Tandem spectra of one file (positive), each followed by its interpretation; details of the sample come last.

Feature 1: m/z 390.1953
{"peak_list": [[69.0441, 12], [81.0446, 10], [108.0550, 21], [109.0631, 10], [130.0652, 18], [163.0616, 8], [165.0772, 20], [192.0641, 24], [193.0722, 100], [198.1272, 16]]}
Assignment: Putatively Roquefortine C (C22H23N5O2, [M+H]+): C=CC(C)(C)C12CC3C(=O)NC(=Cc4c[nH]cn4)C(=O)N3C1Nc1ccccc12 Could also be C=CC(C)(C)C12Cc3c(O)nc(Cc4c[nH]cn4)c(=O)n3C1Nc1ccccc12. (Organoheterocyclic compounds / Indoles and derivatives). Retention 4.9 min.
Peak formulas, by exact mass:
- m/z 198.1272 C14H16N+
- m/z 193.0722 C8H9N4O2+
- m/z 192.0641 C8H8N4O2+•
- m/z 165.0772 C7H9N4O+
- m/z 163.0616 C7H7N4O+
- m/z 130.0652 C9H8N+
- m/z 109.0631 C5H7N3+•
- m/z 108.0550 C5H6N3+
- m/z 81.0446 C4H5N2+
- m/z 69.0441 C3H5N2+

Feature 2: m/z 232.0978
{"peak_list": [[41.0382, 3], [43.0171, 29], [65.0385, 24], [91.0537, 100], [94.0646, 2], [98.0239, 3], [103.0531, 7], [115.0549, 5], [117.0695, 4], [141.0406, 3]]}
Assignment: Ion formula probably C13H14NO3+. Retention 4.9 min.
Peak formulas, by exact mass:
- m/z 115.0549 C9H7+
- m/z 103.0531 C8H7+
- m/z 91.0537 C7H7+
- m/z 65.0385 C5H5+
- m/z 43.0171 C2H3O+

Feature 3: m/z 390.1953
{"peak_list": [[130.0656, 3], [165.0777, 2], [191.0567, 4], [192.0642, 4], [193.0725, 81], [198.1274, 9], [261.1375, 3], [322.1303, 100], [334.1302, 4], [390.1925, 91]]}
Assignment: Putatively Roquefortine C (C22H23N5O2, [M+H]+): C=CC(C)(C)C12CC3C(=O)NC(=Cc4c[nH]cn4)C(=O)N3C1Nc1ccccc12. Belongs to Indoles and derivatives. Retention 4.9 min.
Peak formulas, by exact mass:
- m/z 390.1925 C22H24N5O2+ (precursor)
- m/z 334.1302 C18H16N5O2+ loss of C4H8
- m/z 322.1303 C17H16N5O2+ loss of C5H8
- m/z 261.1375 C18H17N2+
- m/z 198.1274 C14H16N+
- m/z 193.0725 C8H9N4O2+
- m/z 191.0567 C8H7N4O2+
- m/z 130.0656 C9H8N+

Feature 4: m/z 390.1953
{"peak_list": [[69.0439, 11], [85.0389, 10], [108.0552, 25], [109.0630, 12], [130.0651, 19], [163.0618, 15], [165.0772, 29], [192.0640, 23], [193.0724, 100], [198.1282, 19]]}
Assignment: Level 2: Roquefortine C | C22H23N5O2 | [M+H]+ | C=CC(C)(C)C12CC3C(=O)NC(=Cc4c[nH]cn4)C(=O)N3C1Nc1ccccc12 Could also be C=CC(C)(C)C12Cc3c(O)nc(Cc4c[nH]cn4)c(=O)n3C1Nc1ccccc12. Class: Organoheterocyclic compounds / Indoles and derivatives. Retention 4.9 min.
Peak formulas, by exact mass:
- m/z 198.1282 C14H16N+
- m/z 193.0724 C8H9N4O2+
- m/z 192.0640 C8H8N4O2+•
- m/z 165.0772 C7H9N4O+
- m/z 163.0618 C7H7N4O+
- m/z 130.0651 C9H8N+
- m/z 109.0630 C5H7N3+•
- m/z 108.0552 C5H6N3+
- m/z 85.0389 C3H5N2O+
- m/z 69.0439 C3H5N2+

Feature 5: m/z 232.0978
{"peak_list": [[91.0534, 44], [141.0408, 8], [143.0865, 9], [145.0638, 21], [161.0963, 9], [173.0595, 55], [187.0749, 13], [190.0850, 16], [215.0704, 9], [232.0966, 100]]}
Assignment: Likely formula C13H13NO3 ([M+H]+, ion C13H14NO3+). Retention 4.9 min.
Structure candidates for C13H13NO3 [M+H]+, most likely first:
- 3-acetyl-3-benzylpyrrolidine-2,5-dione, CC(=O)C1(Cc2ccccc2)CC(=O)NC1=O (23%)
- 3-acetyl-5-benzyl-5-hydroxy-1H-pyrrol-2-one, CC(=O)C1=CC(O)(Cc2ccccc2)NC1=O (6%)
- CC(=O)C1=C(O)C(=O)NC1Cc1ccccc1 (in silico) (3%)
- not listed (68%)
Peak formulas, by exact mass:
- m/z 232.0966 C13H14NO3+ (precursor)
- m/z 215.0704 C13H11O3+ loss of NH3
- m/z 190.0850 C11H12NO2+ loss of C2H2O
- m/z 187.0749 C12H11O2+ loss of CH3NO
- m/z 173.0595 C11H9O2+ loss of C2H5NO
- m/z 161.0963 C11H13O+ loss of C2HNO2
- m/z 145.0638 C10H9O+ loss of C3H5NO2
- m/z 141.0408 C6H7NO3+•
- m/z 91.0534 C7H7+

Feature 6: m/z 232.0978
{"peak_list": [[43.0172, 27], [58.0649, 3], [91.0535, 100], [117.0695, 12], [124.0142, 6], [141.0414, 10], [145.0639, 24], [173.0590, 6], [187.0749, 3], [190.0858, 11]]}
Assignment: Likely formula C13H13NO3 ([M+H]+, ion C13H14NO3+). Retention 4.9 min.
Structure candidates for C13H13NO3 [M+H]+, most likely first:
- 3-acetyl-3-benzylpyrrolidine-2,5-dione, CC(=O)C1(Cc2ccccc2)CC(=O)NC1=O (23%)
- 3-acetyl-5-benzyl-5-hydroxy-1H-pyrrol-2-one, CC(=O)C1=CC(O)(Cc2ccccc2)NC1=O (6%)
- CC(=O)C1=C(O)C(=O)NC1Cc1ccccc1 (in silico) (3%)
- not listed (68%)
Peak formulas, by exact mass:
- m/z 190.0858 C11H12NO2+ loss of C2H2O
- m/z 173.0590 C11H9O2+ loss of C2H5NO
- m/z 145.0639 C10H9O+ loss of C3H5NO2
- m/z 117.0695 C9H9+
- m/z 91.0535 C7H7+
- m/z 43.0172 C2H3O+

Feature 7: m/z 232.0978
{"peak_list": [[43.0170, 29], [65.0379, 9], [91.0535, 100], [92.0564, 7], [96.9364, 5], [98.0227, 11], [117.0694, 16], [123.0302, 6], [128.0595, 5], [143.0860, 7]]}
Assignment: Ion formula probably C13H14NO3+. Retention 4.9 min.
Peak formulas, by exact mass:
- m/z 143.0860 C11H11+ loss of C2H3NO3
- m/z 117.0694 C9H9+
- m/z 98.0227 C4H4NO2+
- m/z 91.0535 C7H7+
- m/z 65.0379 C5H5+
- m/z 43.0170 C2H3O+

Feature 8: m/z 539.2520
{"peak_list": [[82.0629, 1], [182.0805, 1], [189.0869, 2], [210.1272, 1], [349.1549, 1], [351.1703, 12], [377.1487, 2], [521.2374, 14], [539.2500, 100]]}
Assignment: Not annotated. Retention 5.0 min.

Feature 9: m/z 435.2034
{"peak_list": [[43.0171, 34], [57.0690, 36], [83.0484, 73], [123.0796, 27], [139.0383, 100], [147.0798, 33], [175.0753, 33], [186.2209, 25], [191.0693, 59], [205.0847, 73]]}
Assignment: Likely formula C23H30O8 ([M+H]+, ion C23H31O8+). Retention 5.0 min.
Structure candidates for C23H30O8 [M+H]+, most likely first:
- Asteltoxin B, CCC1OC2OC(C3OC3C=CC=Cc3oc(=O)cc(OC)c3C)C(O)C2(C)C1(C)O (7%)
- CCC1OC2OC3C(O)C(C=CC=Cc4oc(=O)cc(OC)c4C)OC3C2(C)C1(C)O (7%)
- Aurovertin F, COc1cc(=O)oc(C=CC=CC=CC2OC3(C)C(C(C)O)OC(C)(C2O)C3O)c1C (4%)
- CCC1OC2(C)C(O)C(C3OC3C=CC=Cc3oc(=O)cc(OC)c3C)OC1(C)C2O (in silico) (3%)
- not listed (79%)
Peak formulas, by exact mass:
- m/z 205.0847 C12H13O3+
- m/z 191.0693 C11H11O3+
- m/z 175.0753 C11H11O2+
- m/z 147.0798 C10H11O+
- m/z 139.0383 C7H7O3+
- m/z 123.0796 C8H11O+
- m/z 83.0484 C5H7O+
- m/z 57.0690 C4H9+
- m/z 43.0171 C2H3O+

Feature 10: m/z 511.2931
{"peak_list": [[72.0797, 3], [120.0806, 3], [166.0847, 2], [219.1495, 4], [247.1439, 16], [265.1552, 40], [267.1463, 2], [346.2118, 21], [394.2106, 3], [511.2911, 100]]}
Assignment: Likely formula C28H38N4O5 ([M+H]+, ion C28H39N4O5+). Retention 5.0 min.
Structure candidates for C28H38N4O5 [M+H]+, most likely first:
- Bilaid A, CC(C)C(NC(=O)C(N)Cc1ccccc1)C(=O)NC(C(=O)NC(Cc1ccccc1)C(=O)O)C(C)C (44%)
- CC(C)C(N)C(=O)NC(Cc1ccccc1)C(=O)NC(C(=O)NC(Cc1ccccc1)C(=O)O)C(C)C (in silico) (3%)
- not listed (53%)
Peak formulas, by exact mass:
- m/z 511.2911 C28H39N4O5+ (precursor)
- m/z 394.2106 C23H28N3O3+
- m/z 346.2118 C19H28N3O3+
- m/z 265.1552 C14H21N2O3+
- m/z 247.1439 C14H19N2O2+
- m/z 219.1495 C13H19N2O+
- m/z 120.0806 C8H10N+
- m/z 72.0797 C4H10N+

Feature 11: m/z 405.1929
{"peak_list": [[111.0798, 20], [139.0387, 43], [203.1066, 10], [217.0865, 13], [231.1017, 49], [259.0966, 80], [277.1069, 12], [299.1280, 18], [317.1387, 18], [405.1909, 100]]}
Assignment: Composition C22H29O7+; not identified further. Class: Furofurans. Retention 5.0 min.
Peak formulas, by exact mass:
- m/z 405.1909 C22H29O7+ (precursor)
- m/z 317.1387 C18H21O5+ loss of C4H8O2
- m/z 299.1280 C18H19O4+
- m/z 277.1069 C15H17O5+
- m/z 259.0966 C15H15O4+
- m/z 231.1017 C14H15O3+
- m/z 217.0865 C13H13O3+
- m/z 203.1066 C13H15O2+
- m/z 139.0387 C7H7O3+
- m/z 111.0798 C7H11O+

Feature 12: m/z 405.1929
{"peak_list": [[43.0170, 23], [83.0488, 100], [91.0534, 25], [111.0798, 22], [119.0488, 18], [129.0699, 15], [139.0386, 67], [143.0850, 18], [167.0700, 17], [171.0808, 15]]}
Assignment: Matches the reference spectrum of Asteltoxin C. Formula C22H28O7, ion [M+H]+, structure COc1cc(=O)oc(C=CC=CC=CC2OC3OC(C)C(C)(O)C3(C)C2O)c1C. No standard was run, so an isomer is possible. Class: Furofurans. Retention 5.0 min.
Peak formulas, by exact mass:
- m/z 171.0808 C12H11O+
- m/z 167.0700 C9H11O3+
- m/z 143.0850 C11H11+
- m/z 139.0386 C7H7O3+
- m/z 129.0699 C10H9+
- m/z 119.0488 C8H7O+
- m/z 111.0798 C7H11O+
- m/z 91.0534 C7H7+
- m/z 83.0488 C5H7O+
- m/z 43.0170 C2H3O+

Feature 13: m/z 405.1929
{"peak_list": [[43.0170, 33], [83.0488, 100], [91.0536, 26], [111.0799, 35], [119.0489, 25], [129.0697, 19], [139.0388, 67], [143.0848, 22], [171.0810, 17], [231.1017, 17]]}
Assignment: Putatively Asteltoxin C (C22H28O7, [M+H]+): COc1cc(=O)oc(C=CC=CC=CC2OC3OC(C)C(C)(O)C3(C)C2O)c1C. Compound class: Furofurans. Retention 5.0 min.
Peak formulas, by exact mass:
- m/z 171.0810 C12H11O+
- m/z 143.0848 C11H11+
- m/z 139.0388 C7H7O3+
- m/z 129.0697 C10H9+
- m/z 119.0489 C8H7O+
- m/z 111.0799 C7H11O+
- m/z 91.0536 C7H7+
- m/z 83.0488 C5H7O+
- m/z 43.0170 C2H3O+

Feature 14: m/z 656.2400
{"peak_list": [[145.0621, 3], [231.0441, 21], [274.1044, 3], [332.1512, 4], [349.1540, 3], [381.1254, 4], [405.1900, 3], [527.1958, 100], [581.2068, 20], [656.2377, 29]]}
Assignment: No annotation. Retention 5.0 min.

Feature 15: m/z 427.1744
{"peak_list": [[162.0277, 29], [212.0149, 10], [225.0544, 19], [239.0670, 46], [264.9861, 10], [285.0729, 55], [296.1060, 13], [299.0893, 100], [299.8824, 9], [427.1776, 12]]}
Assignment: Likely formula C22H28O7 ([M+Na]+, ion C22H28NaO7+). Retention 5.1 min.
Structure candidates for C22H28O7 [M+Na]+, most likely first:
- Asteltoxin C, COc1cc(=O)oc(C=CC=CC=CC2OC3OC(C)C(C)(O)C3(C)C2O)c1C (44%)
- not listed (56%)
Peak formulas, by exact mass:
- m/z 239.0670 C13H12NaO3+
- m/z 225.0544 C14H9O3+
- m/z 162.0277 C7H7NaO3+•

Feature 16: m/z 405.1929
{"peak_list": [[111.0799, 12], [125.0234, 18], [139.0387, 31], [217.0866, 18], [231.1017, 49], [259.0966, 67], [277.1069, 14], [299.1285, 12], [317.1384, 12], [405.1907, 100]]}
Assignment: Composition C22H29O7+; not identified further. Class: Furofurans. Retention 5.1 min.
Peak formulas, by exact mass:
- m/z 405.1907 C22H29O7+ (precursor)
- m/z 317.1384 C18H21O5+ loss of C4H8O2
- m/z 299.1285 C18H19O4+
- m/z 277.1069 C15H17O5+
- m/z 259.0966 C15H15O4+
- m/z 231.1017 C14H15O3+
- m/z 217.0866 C13H13O3+
- m/z 139.0387 C7H7O3+
- m/z 125.0234 C6H5O3+
- m/z 111.0799 C7H11O+

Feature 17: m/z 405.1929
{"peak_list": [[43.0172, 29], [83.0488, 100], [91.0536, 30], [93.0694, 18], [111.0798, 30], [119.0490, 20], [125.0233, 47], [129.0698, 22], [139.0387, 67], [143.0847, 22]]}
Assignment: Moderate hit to Asteltoxin C, COc1cc(=O)oc(C=CC=CC=CC2OC3OC(C)C(C)(O)C3(C)C2O)c1C; C22H28O7 as [M+H]+. The formula is firmer than the structure. (Organoheterocyclic compounds > Furofurans). Retention 5.1 min.
Peak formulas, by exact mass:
- m/z 143.0847 C11H11+
- m/z 139.0387 C7H7O3+
- m/z 129.0698 C10H9+
- m/z 119.0490 C8H7O+
- m/z 111.0798 C7H11O+
- m/z 93.0694 C7H9+
- m/z 91.0536 C7H7+
- m/z 83.0488 C5H7O+
- m/z 43.0172 C2H3O+

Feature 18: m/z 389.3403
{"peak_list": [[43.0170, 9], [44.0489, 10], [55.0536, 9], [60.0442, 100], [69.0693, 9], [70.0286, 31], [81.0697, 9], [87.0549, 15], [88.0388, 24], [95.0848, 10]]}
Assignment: Likely formula C21H44N2O4 ([M+H]+, ion C21H45N2O4+). Retention 5.1 min.
Peak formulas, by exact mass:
- m/z 95.0848 C7H11+
- m/z 88.0388 C3H6NO2+
- m/z 87.0549 C3H7N2O+
- m/z 81.0697 C6H9+
- m/z 70.0286 C3H4NO+
- m/z 69.0693 C5H9+
- m/z 60.0442 C2H6NO+
- m/z 55.0536 C4H7+
- m/z 44.0489 C2H6N+
- m/z 43.0170 C2H3O+

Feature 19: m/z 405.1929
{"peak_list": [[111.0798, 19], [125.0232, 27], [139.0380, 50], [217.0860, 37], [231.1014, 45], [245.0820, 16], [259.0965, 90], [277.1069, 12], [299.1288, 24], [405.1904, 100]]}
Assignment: Composition C22H29O7+; not identified further. Class: Furofurans. Retention 5.1 min.
Peak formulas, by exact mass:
- m/z 405.1904 C22H29O7+ (precursor)
- m/z 299.1288 C18H19O4+
- m/z 277.1069 C15H17O5+
- m/z 259.0965 C15H15O4+
- m/z 231.1014 C14H15O3+
- m/z 217.0860 C13H13O3+
- m/z 139.0380 C7H7O3+
- m/z 125.0232 C6H5O3+
- m/z 111.0798 C7H11O+

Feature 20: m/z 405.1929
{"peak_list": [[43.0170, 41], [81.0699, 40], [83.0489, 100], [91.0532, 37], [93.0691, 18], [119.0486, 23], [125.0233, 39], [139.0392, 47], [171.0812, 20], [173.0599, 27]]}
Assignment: Likely formula C22H28O7 ([M+H]+, ion C22H29O7+). Retention 5.2 min.
Structure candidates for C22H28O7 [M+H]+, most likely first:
- Asteltoxin C, COc1cc(=O)oc(C=CC=CC=CC2OC3OC(C)C(C)(O)C3(C)C2O)c1C (25%)
- COc1cc(=O)oc(C=CC=CC=CC2OC3(C)C(C)OC(C)(C2O)C3O)c1C (9%)
- COc1cc(C=CC=CC=CC2(C)OC3(C)C(C)OC(C)(C2O)C3O)oc(=O)c1 (5%)
- not listed (61%)
Peak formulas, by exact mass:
- m/z 173.0599 C11H9O2+
- m/z 171.0812 C12H11O+
- m/z 139.0392 C7H7O3+
- m/z 125.0233 C6H5O3+
- m/z 119.0486 C8H7O+
- m/z 93.0691 C7H9+
- m/z 91.0532 C7H7+
- m/z 83.0489 C5H7O+
- m/z 81.0699 C6H9+
- m/z 43.0170 C2H3O+

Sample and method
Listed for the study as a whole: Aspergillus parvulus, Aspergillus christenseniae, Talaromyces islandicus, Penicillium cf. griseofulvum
Mass spectrometer: 6545 Q-TOF LC/MS
Project: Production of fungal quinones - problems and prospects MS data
